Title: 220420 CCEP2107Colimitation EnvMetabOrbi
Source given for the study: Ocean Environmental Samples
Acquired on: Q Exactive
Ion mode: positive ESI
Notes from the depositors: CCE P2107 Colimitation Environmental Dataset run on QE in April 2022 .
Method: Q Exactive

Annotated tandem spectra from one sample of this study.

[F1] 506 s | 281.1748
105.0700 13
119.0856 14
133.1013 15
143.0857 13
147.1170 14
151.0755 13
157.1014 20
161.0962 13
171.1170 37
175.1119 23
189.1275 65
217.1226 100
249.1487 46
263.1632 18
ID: Main product ions: 217.1226 C14H17O2+, 189.1275 C13H17O+. C16H25O4+; most likely C16H24O4 as [M+H]+. No structure assigned.

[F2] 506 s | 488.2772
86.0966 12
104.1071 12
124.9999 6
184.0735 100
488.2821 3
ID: Fragment formulas: 184.0735 C5H15NO4P+, 104.1071 C5H14NO+, 86.0966 C5H12N+. Level 3: LPC 16:4 | C24H42NO7P | [M+H]+. The chain is known only by its carbons and double bonds.

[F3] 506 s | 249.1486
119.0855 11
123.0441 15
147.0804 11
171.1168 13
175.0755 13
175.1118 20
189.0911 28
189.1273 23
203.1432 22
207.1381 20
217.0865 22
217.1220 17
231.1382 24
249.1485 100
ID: Fragments: 231.1382 C15H19O2+, 203.1432 C14H19O+, 189.1273 C13H17O+, 189.0911 C12H13O2+. Ion formula C15H21O3+; adduct and structure open. Possibly an in-source product of F1.

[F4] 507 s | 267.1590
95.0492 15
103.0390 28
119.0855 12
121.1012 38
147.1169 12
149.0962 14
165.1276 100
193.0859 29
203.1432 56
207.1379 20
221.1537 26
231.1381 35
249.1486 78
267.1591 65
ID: Main product ions: 249.1486 C15H21O3+, 231.1381 C15H19O2+, 203.1432 C14H19O+, 193.0859 C11H13O3+, 165.1276 C11H17O+, 121.1012 C9H13+. Level 3: related to the [M+H]+ ion of parthenolide, C=C1C(=O)OC2C1CCC(C)=CCCC1(C)OC21, with +H2O (+18.0106 Da). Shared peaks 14, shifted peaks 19. Ion formula C15H23O4+. The link is tentative.

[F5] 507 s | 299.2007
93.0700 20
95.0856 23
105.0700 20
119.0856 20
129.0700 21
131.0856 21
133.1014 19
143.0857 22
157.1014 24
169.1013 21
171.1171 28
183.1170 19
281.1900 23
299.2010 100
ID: Fragment formulas: 171.1171 C13H15+, 157.1014 C12H13+. Ion formula C20H27O2+; adduct and structure open.

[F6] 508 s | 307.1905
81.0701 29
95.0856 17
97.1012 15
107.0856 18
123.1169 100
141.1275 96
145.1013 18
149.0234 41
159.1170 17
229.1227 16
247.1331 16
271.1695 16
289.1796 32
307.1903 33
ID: Ion formula C18H27O4+; adduct and structure open. Another ion of the same compound would help confirm this.

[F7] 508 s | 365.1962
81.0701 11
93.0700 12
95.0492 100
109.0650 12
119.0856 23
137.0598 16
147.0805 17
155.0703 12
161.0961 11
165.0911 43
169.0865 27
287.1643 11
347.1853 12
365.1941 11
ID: Peaks explained: 165.0911 C10H13O2+, 95.0492 C6H7O+. Ion formula C20H29O6+; adduct and structure open.

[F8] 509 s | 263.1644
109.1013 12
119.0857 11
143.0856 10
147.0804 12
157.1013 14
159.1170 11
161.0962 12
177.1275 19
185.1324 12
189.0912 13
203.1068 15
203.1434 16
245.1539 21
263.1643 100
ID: Fragment formulas: 245.1539 C16H21O2+, 203.1434 C14H19O+, 177.1275 C12H17O+. Ion formula C16H23O3+; adduct and structure open.
